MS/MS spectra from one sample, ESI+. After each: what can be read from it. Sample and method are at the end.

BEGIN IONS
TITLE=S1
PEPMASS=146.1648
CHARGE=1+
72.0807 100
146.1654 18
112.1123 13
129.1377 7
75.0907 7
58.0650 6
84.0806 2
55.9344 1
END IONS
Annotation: spermidine, C7H19N3, [M+H]+, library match (level 2). SMILES NCCCCNCCCN. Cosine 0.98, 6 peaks. Retention 1.3 min.
Peak formulas, by exact mass: 146.1654 = C7H20N3+ precursor | 129.1377 = C7H17N2+ (loss of NH3) | 75.0907 = C3H11N2+ (loss of C4H9N) | 72.0807 = C4H10N+ from *CCCCN | 58.0650 = C3H8N+ (loss of C4H12N2)

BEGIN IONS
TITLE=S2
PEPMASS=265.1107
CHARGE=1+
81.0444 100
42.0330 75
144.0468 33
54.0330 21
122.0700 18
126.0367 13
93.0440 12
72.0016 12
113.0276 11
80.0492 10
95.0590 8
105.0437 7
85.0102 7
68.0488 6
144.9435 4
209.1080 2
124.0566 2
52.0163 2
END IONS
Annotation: Thiamine, C12H17N4OS, [M]+, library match (level 2). SMILES Cc1ncc(C[n+]2csc(CCO)c2C)c(=N)[nH]1. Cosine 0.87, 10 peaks. Retention 1.5 min.
Peak formulas, by exact mass: 144.0468 = C6H10NOS+ (loss of C6H7N3) | 126.0367 = C6H8NS+ (loss of C6H9N3O) | 122.0700 = C6H8N3+ from *Cc1cnc(C)[nH]c1=N | 95.0590 = C5H7N2+ (loss of C7H10N2OS) | 93.0440 = C5H5N2+ (loss of C7H12N2OS) | 85.0102 = C4H5S+ (loss of C8H12N4O) | 81.0444 = C4H5N2+ (loss of C8H12N2OS) | 80.0492 = C5H6N+ (loss of C7H11N3OS) | 54.0330 = C3H4N+ | 42.0330 = C2H4N+

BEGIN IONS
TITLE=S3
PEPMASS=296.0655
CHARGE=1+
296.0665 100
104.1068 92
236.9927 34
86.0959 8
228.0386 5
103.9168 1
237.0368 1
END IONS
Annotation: Glycero-3-phosphocholine, C[N+](C)(C)CCOP(=O)([O-])OCC(O)CO; C8H20NO6P, [M+K]+. No standard was run. Class: Glycerophospholipids. Estimated probability 0.95. Retention 1.5 min.
Peak formulas, by exact mass: 296.0665 = C8H20KNO6P+ precursor | 236.9927 = C5H11KO6P+ from *CCOP(=O)([O-])OCC(O)CO | 104.1068 = C5H14NO+ choline | 86.0959 = C5H12N+
Possible structures for C8H20NO6P [M+K]+ (probability): Glycero-3-phosphocholine, C[N+](C)(C)CCOP(=O)([O-])OCC(O)CO: 95% | not listed: 5%

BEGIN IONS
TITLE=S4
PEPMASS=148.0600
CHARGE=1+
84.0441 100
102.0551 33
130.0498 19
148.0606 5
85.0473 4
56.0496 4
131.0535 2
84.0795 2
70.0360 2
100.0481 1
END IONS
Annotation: [M+H]+, C5H9NO4, NC(CCC(=O)O)C(=O)O, glutamic acid [level 2]. (Carboxylic acids and derivatives). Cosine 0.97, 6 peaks. Retention 1.6 min.
Peak formulas, by exact mass: 148.0606 = C5H10NO4+ precursor | 130.0498 = C5H8NO3+ (loss of H2O) | 102.0551 = C4H8NO2+ (loss of CH2O2) | 84.0441 = C4H6NO+ (loss of CH2O2 + H2O) | 56.0496 = C3H6N+ (loss of C2H4O4)

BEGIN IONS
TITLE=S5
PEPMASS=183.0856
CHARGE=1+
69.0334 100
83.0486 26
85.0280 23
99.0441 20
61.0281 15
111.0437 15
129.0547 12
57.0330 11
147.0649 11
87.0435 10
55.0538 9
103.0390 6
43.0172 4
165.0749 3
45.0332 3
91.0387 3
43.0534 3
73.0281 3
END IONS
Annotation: C6H14O6, [M+H]+: Mannitol or an isomer (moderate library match). OCC(O)C(O)C(O)C(O)CO. Compound class: Organic oxygen compounds > Organooxygen compounds. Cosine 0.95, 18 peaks. Retention 1.6 min.
Peak formulas, by exact mass: 165.0749 = C6H13O5+ (loss of H2O) | 147.0649 = C6H11O4+ (loss of 2 H2O) | 129.0547 = C6H9O3+ (loss of 3 H2O) | 111.0437 = C6H7O2+ (loss of H8O4) | 103.0390 = C4H7O3+ (loss of C2H8O3) | 99.0441 = C5H7O2+ (loss of CH8O4) | 91.0387 = C3H7O3+ (loss of C3H8O3) | 87.0435 = C4H7O2+ (loss of C2H8O4) | 85.0280 = C4H5O2+ (loss of C2H10O4) | 83.0486 = C5H7O+ (loss of CH8O5) | 73.0281 = C3H5O2+ (loss of C3H10O4) | 69.0334 = C4H5O+ (loss of C2H10O5) | 61.0281 = C2H5O2+ (loss of C4H10O4) | 57.0330 = C3H5O+ (loss of C3H10O5) | 55.0538 = C4H7+ (loss of C2H8O6)

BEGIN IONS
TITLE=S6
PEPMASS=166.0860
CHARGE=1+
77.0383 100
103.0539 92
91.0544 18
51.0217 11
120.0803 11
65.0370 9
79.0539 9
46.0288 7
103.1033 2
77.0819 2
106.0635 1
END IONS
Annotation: C9H11NO2, seen as [M+H]+. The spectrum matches Phenylalanine, NC(Cc1ccccc1)C(=O)O (MSI level 2). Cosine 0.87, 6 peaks. Retention 1.8 min.
Peak formulas, by exact mass: 120.0803 = C8H10N+ phenylalanine immonium | 103.0539 = C8H7+ (loss of CH5NO2) | 91.0544 = C7H7+ benzyl/tropylium | 79.0539 = C6H7+ from *c1ccccc1 | 77.0383 = C6H5+ phenyl | 51.0217 = C4H3+ (loss of C5H9NO2)

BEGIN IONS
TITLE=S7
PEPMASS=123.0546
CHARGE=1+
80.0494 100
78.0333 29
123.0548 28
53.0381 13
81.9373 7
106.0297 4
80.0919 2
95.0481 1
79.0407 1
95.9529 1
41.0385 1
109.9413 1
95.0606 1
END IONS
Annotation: Nicotinamide, NC(=O)c1cccnc1; C6H6N2O, [M+H]+. No standard was run. Estimated probability 0.99. Retention 1.9 min.
Peak formulas, by exact mass: 123.0548 = C6H7N2O+ precursor | 80.0494 = C5H6N+ (loss of HNCO) | 78.0333 = C5H4N+ (loss of CH3NO) | 53.0381 = C4H5+ (loss of C2H2N2O)
Possible structures for C6H6N2O [M+H]+ (probability): Nicotinamide, NC(=O)c1cccnc1: 99% | not listed: 1%

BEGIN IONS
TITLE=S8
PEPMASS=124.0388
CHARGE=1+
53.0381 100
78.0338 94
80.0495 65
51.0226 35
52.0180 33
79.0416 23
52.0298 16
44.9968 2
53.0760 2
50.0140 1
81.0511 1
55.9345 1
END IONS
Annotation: C6H5NO2, seen as [M+H]+. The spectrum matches nicotinic acid, O=C(O)c1cccnc1 (MSI level 2). Compound class: Pyridines and derivatives. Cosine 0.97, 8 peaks. Retention 2.0 min.
Peak formulas, by exact mass: 80.0495 = C5H6N+ (loss of CO2) | 79.0416 = C5H5N+• | 78.0338 = C5H4N+ (loss of CH2O2) | 53.0381 = C4H5+ (loss of C2HNO2) | 52.0180 = C3H2N+ (loss of C3H4O2) | 51.0226 = C4H3+ (loss of C2H3NO2) | 44.9968 = CHO2+ (loss of C5H5N)

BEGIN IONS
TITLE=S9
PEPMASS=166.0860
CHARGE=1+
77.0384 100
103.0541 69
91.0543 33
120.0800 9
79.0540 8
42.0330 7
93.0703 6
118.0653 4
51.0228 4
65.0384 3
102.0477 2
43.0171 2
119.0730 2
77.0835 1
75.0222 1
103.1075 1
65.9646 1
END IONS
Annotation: C9H11NO2, seen as [M+H]+. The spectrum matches Phenylalanine, NC(Cc1ccccc1)C(=O)O (MSI level 2). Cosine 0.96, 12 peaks. Retention 2.3 min.
Peak formulas, by exact mass: 120.0800 = C8H10N+ phenylalanine immonium | 118.0653 = C8H8N+ (loss of CH4O2) | 103.0541 = C8H7+ (loss of CH5NO2) | 93.0703 = C7H9+ from *Cc1ccccc1 | 91.0543 = C7H7+ benzyl/tropylium | 79.0540 = C6H7+ from *c1ccccc1 | 77.0384 = C6H5+ phenyl | 65.0384 = C5H5+ (loss of C4H7NO2) | 51.0228 = C4H3+ (loss of C5H9NO2) | 42.0330 = C2H4N+ (loss of C7H8O2)

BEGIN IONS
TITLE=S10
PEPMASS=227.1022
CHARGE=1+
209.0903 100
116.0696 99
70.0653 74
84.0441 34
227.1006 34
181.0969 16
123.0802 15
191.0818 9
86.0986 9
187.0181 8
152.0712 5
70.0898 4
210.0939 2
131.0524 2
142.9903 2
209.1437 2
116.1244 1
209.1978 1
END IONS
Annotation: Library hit: PyroGlu-Pro; C10H14N2O4; [M+H]+; O=C1CCC(C(=O)N2CCCC2C(=O)O)N1. (Organic acids and derivatives > Carboxylic acids and derivatives). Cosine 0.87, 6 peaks. Retention 2.6 min.
Peak formulas, by exact mass: 227.1006 = C10H15N2O4+ precursor | 209.0903 = C10H13N2O3+ (loss of H2O) | 181.0969 = C9H13N2O2+ (loss of CH2O2) | 116.0696 = C5H10NO2+ (loss of C5H5NO2) | 84.0441 = C4H6NO+ from *C1CCC(=O)N1 | 70.0653 = C4H8N+ pyrrolinium (proline/pyrrolidine immonium)

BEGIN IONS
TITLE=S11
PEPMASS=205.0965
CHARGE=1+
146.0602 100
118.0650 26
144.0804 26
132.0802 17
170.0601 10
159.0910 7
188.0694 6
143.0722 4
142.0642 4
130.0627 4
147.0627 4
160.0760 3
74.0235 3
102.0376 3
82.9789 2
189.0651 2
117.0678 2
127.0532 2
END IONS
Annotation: Neutral formula C11H12N2O2 ([M+H]+); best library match Tryptophan, SMILES NC(Cc1c[nH]c2ccccc12)C(=O)O. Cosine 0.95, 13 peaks. Retention 2.9 min.
Peak formulas, by exact mass: 188.0694 = C11H10NO2+ (loss of NH3) | 170.0601 = C11H8NO+ (loss of H2O + NH3) | 160.0760 = C10H10NO+ (loss of CH3NO) | 159.0910 = C10H11N2+ tryptophan immonium | 146.0602 = C9H8NO+ (loss of C2H5NO) | 144.0804 = C10H10N+ (loss of CH3NO2) | 142.0642 = C10H8N+ (loss of CH5NO2) | 132.0802 = C9H10N+ from *Cc1c[nH]c2ccccc12 | 118.0650 = C8H8N+ from *c1c[nH]c2ccccc12 | 74.0235 = C2H4NO2+ (loss of C9H9N)

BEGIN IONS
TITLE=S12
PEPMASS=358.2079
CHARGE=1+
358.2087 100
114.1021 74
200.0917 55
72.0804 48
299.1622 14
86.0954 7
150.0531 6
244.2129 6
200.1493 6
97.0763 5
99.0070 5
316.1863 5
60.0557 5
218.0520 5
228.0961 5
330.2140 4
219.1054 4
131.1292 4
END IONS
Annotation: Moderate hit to 3-[[(2S)-1-(4-carbamimidamidobutylamino)-4-methyl-1-oxopentan-2-yl]carbamoyl]oxirane-2-carboxylic acid, CC(C)CC(NC(=O)C1OC1C(=O)O)C(=O)NCCCCN=C(N)N; C15H27N5O5 as [M+H]+. The formula is firmer than the structure. Belongs to Epoxides. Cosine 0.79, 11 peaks. Retention 2.9 min.
Peak formulas, by exact mass: 358.2087 = C15H28N5O5+ precursor | 330.2140 = C14H28N5O4+ (loss of CO) | 316.1863 = C14H26N3O5+ (loss of CH2N2) | 244.2129 = C11H26N5O+ (loss of C4H2O4) | 200.0917 = C9H14NO4+ (loss of C6H14N4O) | 114.1021 = C5H12N3+ | 97.0763 = C5H9N2+ | 86.0954 = C5H12N+ | 72.0804 = C4H10N+

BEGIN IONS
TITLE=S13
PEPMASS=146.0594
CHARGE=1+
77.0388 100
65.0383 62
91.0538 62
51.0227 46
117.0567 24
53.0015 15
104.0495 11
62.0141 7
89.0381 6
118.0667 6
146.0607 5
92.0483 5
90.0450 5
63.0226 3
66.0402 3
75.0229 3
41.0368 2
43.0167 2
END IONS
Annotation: The ion is C9H8NO+. Class: Quinolines and derivatives. Estimated probability 1.00. Retention 3.0 min.
Peak formulas, by exact mass: 146.0607 = C9H8NO+ precursor | 117.0567 = C8H7N+• | 104.0495 = C7H6N+ (loss of C2H2O) | 92.0483 = C6H6N+ (loss of C3H2O) | 91.0538 = C7H7+ (loss of C2HNO) | 89.0381 = C7H5+ (loss of C2H3NO) | 77.0388 = C6H5+ (loss of C3H3NO) | 65.0383 = C5H5+ (loss of C4H3NO) | 53.0015 = C3HO+ (loss of C6H7N) | 51.0227 = C4H3+ (loss of C5H5NO)

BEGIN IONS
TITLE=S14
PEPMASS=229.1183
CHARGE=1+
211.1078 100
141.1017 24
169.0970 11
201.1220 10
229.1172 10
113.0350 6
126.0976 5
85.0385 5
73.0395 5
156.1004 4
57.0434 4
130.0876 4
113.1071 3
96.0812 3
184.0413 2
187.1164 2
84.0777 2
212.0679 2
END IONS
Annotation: Likely formula C10H16N2O4 ([M+H]+, ion C10H17N2O4+). Estimated probability 0.97. Retention 3.1 min.
Peak formulas, by exact mass: 229.1172 = C10H17N2O4+ precursor | 211.1078 = C10H15N2O3+ (loss of H2O) | 201.1220 = C9H17N2O3+ (loss of CO) | 169.0970 = C8H13N2O2+ (loss of C2H4O2) | 141.1017 = C7H13N2O+ (loss of C3H4O3) | 113.0350 = C4H5N2O2+ (loss of C6H12O2) | 85.0385 = C3H5N2O+ (loss of C7H12O3) | 73.0395 = C2H5N2O+ (loss of C8H12O3)
Possible structures for C10H16N2O4 [M+H]+ (probability): CC(C)CC1NC(=O)C(CC(=O)O)NC1=O: 21% | 2-(5-butan-2-yl-3,6-dioxopiperazin-2-yl)acetic acid, CCC(C)C1NC(=O)C(CC(=O)O)NC1=O (in silico): 4% | not listed: 75%

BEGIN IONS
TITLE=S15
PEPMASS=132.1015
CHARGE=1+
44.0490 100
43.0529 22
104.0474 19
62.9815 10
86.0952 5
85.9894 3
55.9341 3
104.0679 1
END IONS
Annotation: The ion is C6H14NO2+. Class: Carboxylic acids and derivatives. May be an in-source fragment. Estimated probability 1.00. Retention 3.6 min.
Peak formulas, by exact mass: 86.0952 = C5H12N+ (loss of CH2O2) | 44.0490 = C2H6N+ (loss of C4H8O2)

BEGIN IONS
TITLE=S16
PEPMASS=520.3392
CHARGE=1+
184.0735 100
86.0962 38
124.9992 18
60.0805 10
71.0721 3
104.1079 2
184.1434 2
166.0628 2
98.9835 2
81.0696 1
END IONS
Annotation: LPC 18:2, C26H50NO7P, [M+H]+; lysophosphatidylcholine by its class-specific fragments. Retention 10.3 min.
Peak formulas, by exact mass: 184.0735 = C5H15NO4P+ | 124.9992 = C2H6O4P+ | 86.0962 = C5H12N+ | 60.0805 = C3H10N+

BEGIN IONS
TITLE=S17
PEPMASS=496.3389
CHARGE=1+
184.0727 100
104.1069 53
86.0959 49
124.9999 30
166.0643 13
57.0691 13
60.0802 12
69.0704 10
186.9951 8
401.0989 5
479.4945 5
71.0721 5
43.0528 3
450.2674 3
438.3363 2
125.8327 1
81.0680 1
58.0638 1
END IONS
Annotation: lysophosphatidylcholine; LPC 16:0; C24H50NO7P; [M+H]+. Retention 10.7 min.
Peak formulas, by exact mass: 184.0727 = C5H15NO4P+ | 166.0643 = C12H8N+ | 124.9999 = C2H6O4P+ | 104.1069 = C5H14NO+ | 86.0959 = C5H12N+ | 69.0704 = C5H9+ | 60.0802 = C3H10N+ | 57.0691 = C4H9+

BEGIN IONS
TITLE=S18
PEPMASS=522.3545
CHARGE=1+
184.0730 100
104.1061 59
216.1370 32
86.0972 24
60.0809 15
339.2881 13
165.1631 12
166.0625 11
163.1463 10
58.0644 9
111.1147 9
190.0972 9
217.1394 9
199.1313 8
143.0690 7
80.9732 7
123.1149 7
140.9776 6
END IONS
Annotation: Level 3: LPC 18:1 | C26H52NO7P | [M+H]+. Retention 11.0 min.
Peak formulas, by exact mass: 339.2881 = C21H39O3+ (loss of C5H14NO4P) | 216.1370 = C14H18NO+ | 199.1313 = C11H19O3+ | 184.0730 = C5H15NO4P+ | 166.0625 = C5H13NO3P+ | 165.1631 = C12H21+ | 143.0690 = C7H11O3+ | 104.1061 = C5H14NO+ | 86.0972 = C5H12N+ | 80.9732 = H2O3P+ | 60.0809 = C3H10N+ | 58.0644 = C3H8N+

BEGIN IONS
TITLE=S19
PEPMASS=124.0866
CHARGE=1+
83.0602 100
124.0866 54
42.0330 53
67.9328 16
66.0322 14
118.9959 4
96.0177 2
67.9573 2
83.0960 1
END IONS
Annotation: The ion is C6H10N3+. Estimated probability 1.00. Retention 11.2 min.
Peak formulas, by exact mass: 124.0866 = C6H10N3+ precursor | 83.0602 = C4H7N2+ (loss of C2H3N) | 42.0330 = C2H4N+ (loss of C4H6N2)

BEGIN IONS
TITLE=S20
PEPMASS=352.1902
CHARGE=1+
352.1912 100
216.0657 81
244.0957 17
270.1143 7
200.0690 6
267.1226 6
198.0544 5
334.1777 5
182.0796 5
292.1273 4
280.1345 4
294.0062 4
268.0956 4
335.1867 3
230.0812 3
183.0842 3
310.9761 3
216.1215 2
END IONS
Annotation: The ion is C22H26NO3+. Estimated probability 0.99. Retention 11.6 min.
Peak formulas, by exact mass: 352.1912 = C22H26NO3+ precursor | 334.1777 = C22H24NO2+ (loss of H2O) | 268.0956 = C16H14NO3+ (loss of C6H12) | 244.0957 = C14H14NO3+ (loss of C8H12) | 216.0657 = C12H10NO3+ (loss of C10H16) | 200.0690 = C12H10NO2+ (loss of C10H16O) | 198.0544 = C12H8NO2+ (loss of C10H18O) | 182.0796 = C9H12NO3+ (loss of C13H14)

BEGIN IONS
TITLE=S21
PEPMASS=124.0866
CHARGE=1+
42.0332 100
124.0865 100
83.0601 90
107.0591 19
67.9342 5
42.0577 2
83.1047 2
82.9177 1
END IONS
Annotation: The ion is C6H10N3+. Estimated probability 1.00. Retention 12.3 min.
Peak formulas, by exact mass: 124.0865 = C6H10N3+ precursor | 107.0591 = C6H7N2+ (loss of NH3) | 83.0601 = C4H7N2+ (loss of C2H3N) | 42.0332 = C2H4N+ (loss of C4H6N2)

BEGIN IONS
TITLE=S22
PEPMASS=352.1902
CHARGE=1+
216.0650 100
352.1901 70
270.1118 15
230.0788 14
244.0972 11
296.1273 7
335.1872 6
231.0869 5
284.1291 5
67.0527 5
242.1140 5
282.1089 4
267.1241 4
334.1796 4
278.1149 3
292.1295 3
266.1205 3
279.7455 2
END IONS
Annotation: The ion is C22H26NO3+. Estimated probability 0.99. Retention 12.4 min.
Peak formulas, by exact mass: 352.1901 = C22H26NO3+ precursor | 296.1273 = C18H18NO3+ (loss of C4H8) | 284.1291 = C17H18NO3+ (loss of C5H8) | 270.1118 = C16H16NO3+ (loss of C6H10) | 244.0972 = C14H14NO3+ (loss of C8H12) | 216.0650 = C12H10NO3+ (loss of C10H16)

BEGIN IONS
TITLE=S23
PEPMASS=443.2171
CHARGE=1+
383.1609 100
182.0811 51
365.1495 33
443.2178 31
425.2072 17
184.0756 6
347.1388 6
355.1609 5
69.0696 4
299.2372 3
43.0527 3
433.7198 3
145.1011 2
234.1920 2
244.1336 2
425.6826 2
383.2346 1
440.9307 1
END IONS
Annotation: The ion is C24H31N2O6+. Estimated probability 0.96. Retention 12.8 min.
Peak formulas, by exact mass: 443.2178 = C24H31N2O6+ precursor | 425.2072 = C24H29N2O5+ (loss of H2O) | 383.1609 = C21H23N2O5+ (loss of C3H8O) | 365.1495 = C21H21N2O4+ (loss of C3H10O2) | 347.1388 = C21H19N2O3+ (loss of C3H12O3) | 184.0756 = C12H10NO+ | 182.0811 = C9H12NO3+

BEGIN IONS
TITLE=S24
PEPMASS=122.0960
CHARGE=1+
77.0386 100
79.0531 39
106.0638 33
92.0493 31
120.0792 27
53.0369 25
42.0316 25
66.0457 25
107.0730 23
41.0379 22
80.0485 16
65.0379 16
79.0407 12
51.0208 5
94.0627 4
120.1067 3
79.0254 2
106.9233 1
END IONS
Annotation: The ion is C8H12N+. Class: Pyridines and derivatives. Estimated probability 1.00. Retention 14.2 min.
Peak formulas, by exact mass: 107.0730 = C7H9N+• | 106.0638 = C7H8N+ (loss of CH4) | 92.0493 = C6H6N+ (loss of C2H6) | 80.0485 = C5H6N+ (loss of C3H6) | 79.0531 = C6H7+ (loss of C2H5N) | 77.0386 = C6H5+ (loss of C2H7N) | 65.0379 = C5H5+ (loss of C3H7N) | 41.0379 = C3H5+ (loss of C5H7N)

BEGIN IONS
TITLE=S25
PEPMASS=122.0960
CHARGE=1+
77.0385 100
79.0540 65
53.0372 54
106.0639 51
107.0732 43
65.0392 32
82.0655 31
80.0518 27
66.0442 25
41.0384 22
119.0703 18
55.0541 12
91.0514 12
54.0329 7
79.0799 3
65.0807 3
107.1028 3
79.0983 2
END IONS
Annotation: The ion is C8H12N+. Estimated probability 1.00. Retention 14.7 min.
Peak formulas, by exact mass: 107.0732 = C7H9N+• | 106.0639 = C7H8N+ (loss of CH4) | 82.0655 = C5H8N+ (loss of C3H4) | 79.0540 = C6H7+ (loss of C2H5N) | 77.0385 = C6H5+ (loss of C2H7N) | 65.0392 = C5H5+ (loss of C3H7N) | 55.0541 = C4H7+ (loss of C4H5N) | 54.0329 = C3H4N+ (loss of C5H8) | 41.0384 = C3H5+ (loss of C5H7N)

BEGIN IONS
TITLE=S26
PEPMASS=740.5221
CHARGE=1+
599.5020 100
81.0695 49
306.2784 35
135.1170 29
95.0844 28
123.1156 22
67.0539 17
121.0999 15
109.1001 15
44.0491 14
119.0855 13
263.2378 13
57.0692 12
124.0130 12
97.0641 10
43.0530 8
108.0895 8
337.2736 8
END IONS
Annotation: Level 3: PE 36:4 | C41H74NO8P | [M+H]+. Retention 14.9 min.
Peak formulas, by exact mass: 599.5020 = C39H67O4+ (loss of C2H8NO4P) | 337.2736 = C21H37O3+ | 306.2784 = C20H36NO+ | 263.2378 = C18H31O+ | 135.1170 = C10H15+ | 123.1156 = C9H15+ | 121.0999 = C9H13+ | 119.0855 = C9H11+ | 109.1001 = C8H13+ | 97.0641 = C6H9O+ | 95.0844 = C7H11+ | 81.0695 = C6H9+ | 67.0539 = C5H7+ | 57.0692 = C4H9+ | 44.0491 = C2H6N+ | 43.0530 = C3H7+

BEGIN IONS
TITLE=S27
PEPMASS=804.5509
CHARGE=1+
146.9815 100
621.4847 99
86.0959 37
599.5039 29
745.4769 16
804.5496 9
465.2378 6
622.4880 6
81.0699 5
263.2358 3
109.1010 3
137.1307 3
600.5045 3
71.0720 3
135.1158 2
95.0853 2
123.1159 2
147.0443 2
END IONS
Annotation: Likely formula C44H80NO8P ([M+Na]+, ion C44H80NNaO8P+). Class: Glycerophospholipids. Estimated probability 0.95. Retention 14.9 min.
Peak formulas, by exact mass: 804.5496 = C44H80NNaO8P+ precursor | 745.4769 = C41H71NaO8P+ (loss of C3H9N) | 599.5039 = C39H67O4+ | 146.9815 = C2H5NaO4P+ | 86.0959 = C5H12N+ | 81.0699 = C6H9+

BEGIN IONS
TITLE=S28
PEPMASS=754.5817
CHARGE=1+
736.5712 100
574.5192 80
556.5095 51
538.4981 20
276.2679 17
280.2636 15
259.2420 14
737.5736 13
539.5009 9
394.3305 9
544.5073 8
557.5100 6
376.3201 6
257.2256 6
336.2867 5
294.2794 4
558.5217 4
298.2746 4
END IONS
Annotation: [M+H]+ of HexCer 37:3;O3, C43H79NO9. Estimated probability 0.95. Retention 14.9 min.
Peak formulas, by exact mass: 736.5712 = C43H78NO8+ (loss of H2O) | 574.5192 = C37H68NO3+ (loss of C6H12O6) | 556.5095 = C37H66NO2+ (loss of C6H14O7) | 544.5073 = C36H66NO2+ | 394.3305 = C24H44NO3+ | 376.3201 = C24H42NO2+ | 336.2867 = C21H38NO2+ | 280.2636 = C18H34NO+ | 276.2679 = C19H34N+ | 259.2420 = C19H31+ | 257.2256 = C19H29+

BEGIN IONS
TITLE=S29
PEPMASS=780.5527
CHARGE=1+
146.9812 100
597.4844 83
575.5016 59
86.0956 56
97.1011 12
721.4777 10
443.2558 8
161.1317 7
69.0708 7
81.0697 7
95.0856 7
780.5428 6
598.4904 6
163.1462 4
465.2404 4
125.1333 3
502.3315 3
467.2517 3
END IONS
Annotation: Likely formula C42H80NO8P ([M+Na]+, ion C42H80NNaO8P+). Class: Glycerophospholipids. Estimated probability 0.95. Retention 15.1 min.
Peak formulas, by exact mass: 780.5428 = C42H80NNaO8P+ precursor | 721.4777 = C39H71NaO8P+ (loss of C3H9N) | 443.2558 = C23H40O6P+ | 161.1317 = C12H17+ | 146.9812 = C2H5NaO4P+ | 97.1011 = C7H13+ | 95.0856 = C7H11+ | 86.0956 = C5H12N+ | 81.0697 = C6H9+ | 69.0708 = C5H9+

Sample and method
Species: Aspergillus section Flavi
MS platform: Agilent Quadrupole Time-of-Flight LC/MS
Extract: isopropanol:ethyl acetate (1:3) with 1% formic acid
Medium: Czapek yeast agar (CYA)
Material: agar culture plugs
Time: 7 days
Project: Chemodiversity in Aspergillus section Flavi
